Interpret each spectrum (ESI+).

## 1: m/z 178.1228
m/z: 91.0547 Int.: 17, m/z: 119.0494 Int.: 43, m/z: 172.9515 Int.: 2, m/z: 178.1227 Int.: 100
The ion is C11H16NO+. Estimated probability 1.00. Elutes at 0.6 min.
Annotated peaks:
m/z 91.0547 C7H7+ (loss of C4H9NO)
m/z 119.0494 C8H7O+ (loss of C3H9N)
m/z 178.1227 precursor

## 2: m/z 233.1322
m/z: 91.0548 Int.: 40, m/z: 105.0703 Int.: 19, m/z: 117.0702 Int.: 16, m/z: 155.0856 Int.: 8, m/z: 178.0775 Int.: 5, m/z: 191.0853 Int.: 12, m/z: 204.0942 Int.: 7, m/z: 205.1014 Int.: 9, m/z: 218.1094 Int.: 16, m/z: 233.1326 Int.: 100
The ion is C18H17+. Estimated probability 1.00. Elutes at 7.4 min.
Annotated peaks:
m/z 91.0548 C7H7+ (loss of C11H10)
m/z 105.0703 C8H9+ (loss of C10H8)
m/z 117.0702 C9H9+ (loss of C9H8)
m/z 155.0856 C12H11+ (loss of C6H6)
m/z 178.0775 C14H10+•
m/z 204.0942 C16H12+•
m/z 205.1014 C16H13+ (loss of C2H4)
m/z 218.1094 C17H14+•
m/z 233.1326 precursor

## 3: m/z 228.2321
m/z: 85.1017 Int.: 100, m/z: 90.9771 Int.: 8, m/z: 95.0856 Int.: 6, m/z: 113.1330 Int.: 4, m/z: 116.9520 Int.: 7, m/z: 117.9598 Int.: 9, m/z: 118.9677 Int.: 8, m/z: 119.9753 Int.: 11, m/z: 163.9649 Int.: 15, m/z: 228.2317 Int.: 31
The ion is C14H30NO+. Estimated probability 0.99. Elutes at 10.3 min.
Annotated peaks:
m/z 85.1017 C6H13+ (loss of C8H17NO)
m/z 95.0856 C7H11+ (loss of C7H19NO)
m/z 113.1330 C8H17+ (loss of C6H13NO)
m/z 228.2317 precursor

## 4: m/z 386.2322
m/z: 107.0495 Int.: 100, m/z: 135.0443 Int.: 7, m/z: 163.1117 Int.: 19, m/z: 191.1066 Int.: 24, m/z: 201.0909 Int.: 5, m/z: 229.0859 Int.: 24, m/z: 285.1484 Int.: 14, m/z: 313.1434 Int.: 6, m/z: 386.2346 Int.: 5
Likely formula C23H28O4 ([M+NH4]+, ion C23H32NO4+). Estimated probability 0.91. Elutes at 10.7 min.
Annotated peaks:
m/z 107.0495 C7H7O+
m/z 135.0443 C8H7O2+
m/z 163.1117 C11H15O+
m/z 191.1066 C12H15O2+ (loss of C11H17NO2)
m/z 201.0909 C13H13O2+ (loss of C10H19NO2)
m/z 229.0859 C14H13O3+ (loss of C9H19NO)
m/z 386.2346 precursor
Ranked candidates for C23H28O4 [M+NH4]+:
CC(C)(C)c1cc(C=O)cc(Cc2cc(C=O)cc(C(C)(C)C)c2O)c1O, p=12%
CC(C)(C)c1cc(Cc2ccc(OC=O)c(C(C)(C)C)c2)ccc1OC=O (in silico), p=3%
none of these, p=85%

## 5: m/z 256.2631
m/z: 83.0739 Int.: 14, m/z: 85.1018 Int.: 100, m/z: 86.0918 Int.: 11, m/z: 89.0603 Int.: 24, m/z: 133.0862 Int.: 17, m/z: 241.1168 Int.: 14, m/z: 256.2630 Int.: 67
The ion is C16H34NO+. Estimated probability 0.99. Elutes at 10.8 min.
Annotated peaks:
m/z 85.1018 C6H13+ (loss of C10H21NO)
m/z 256.2630 precursor
Ranked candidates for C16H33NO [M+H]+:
N-pentadecylformamide, CCCCCCCCCCCCCCCNC=O, p=7%
N-pentadecan-2-ylformamide, CCCCCCCCCCCCCC(C)NC=O, p=6%
Palmitamide, CCCCCCCCCCCCCCCC(N)=O, p=5%
N-tetradecylacetamide, CCCCCCCCCCCCCCNC(C)=O, p=3%
none of these, p=79%

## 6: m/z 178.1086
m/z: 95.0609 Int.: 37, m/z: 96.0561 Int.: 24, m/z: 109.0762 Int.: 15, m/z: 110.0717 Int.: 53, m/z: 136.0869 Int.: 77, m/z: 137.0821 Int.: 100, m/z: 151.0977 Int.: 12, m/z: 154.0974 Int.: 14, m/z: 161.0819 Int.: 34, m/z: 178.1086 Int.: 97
The ion is C8H12N5+. Estimated probability 1.00. Elutes at 11.2 min.
Annotated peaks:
m/z 95.0609 C5H7N2+ (loss of C3H5N3)
m/z 96.0561 C4H6N3+ (loss of C4H6N2)
m/z 109.0762 C6H9N2+ (loss of C2H3N3)
m/z 110.0717 C5H8N3+ (loss of C3H4N2)
m/z 136.0869 C7H10N3+ (loss of CH2N2)
m/z 137.0821 C6H9N4+ (loss of C2H3N)
m/z 151.0977 C7H11N4+ (loss of HCN)
m/z 161.0819 C8H9N4+ (loss of NH3)
m/z 178.1086 precursor

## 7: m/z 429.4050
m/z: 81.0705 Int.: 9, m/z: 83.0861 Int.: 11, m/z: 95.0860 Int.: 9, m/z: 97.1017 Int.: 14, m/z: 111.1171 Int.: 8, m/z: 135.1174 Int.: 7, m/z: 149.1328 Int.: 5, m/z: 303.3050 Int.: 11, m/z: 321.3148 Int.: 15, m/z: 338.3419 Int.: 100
The ion is C25H53N2O3+. Estimated probability 0.97. Elutes at 11.5 min.
Annotated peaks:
m/z 81.0705 C6H9+
m/z 83.0861 C6H11+
m/z 95.0860 C7H11+
m/z 97.1017 C7H13+
m/z 111.1171 C8H15+
m/z 135.1174 C10H15+
m/z 149.1328 C11H17+
m/z 303.3050 C22H39+ (loss of C3H14N2O3)
m/z 338.3419 C22H44NO+ (loss of C3H9NO2)

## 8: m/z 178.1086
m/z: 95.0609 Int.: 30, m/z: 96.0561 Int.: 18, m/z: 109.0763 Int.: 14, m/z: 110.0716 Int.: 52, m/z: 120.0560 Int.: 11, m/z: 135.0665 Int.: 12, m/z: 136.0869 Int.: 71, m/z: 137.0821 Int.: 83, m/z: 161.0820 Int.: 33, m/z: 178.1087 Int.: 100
The ion is C8H12N5+. Estimated probability 1.00. Elutes at 11.6 min.
Annotated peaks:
m/z 95.0609 C5H7N2+ (loss of C3H5N3)
m/z 96.0561 C4H6N3+ (loss of C4H6N2)
m/z 109.0763 C6H9N2+ (loss of C2H3N3)
m/z 110.0716 C5H8N3+ (loss of C3H4N2)
m/z 120.0560 C6H6N3+ (loss of C2H6N2)
m/z 135.0665 C6H7N4+ (loss of C2H5N)
m/z 136.0869 C7H10N3+ (loss of CH2N2)
m/z 137.0821 C6H9N4+ (loss of C2H3N)
m/z 161.0820 C8H9N4+ (loss of NH3)
m/z 178.1087 precursor

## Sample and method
Instrument: Q Exactive
Study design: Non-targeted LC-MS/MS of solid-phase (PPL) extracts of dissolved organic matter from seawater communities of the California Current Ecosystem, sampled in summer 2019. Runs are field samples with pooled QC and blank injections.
Run type: blank
Dataset: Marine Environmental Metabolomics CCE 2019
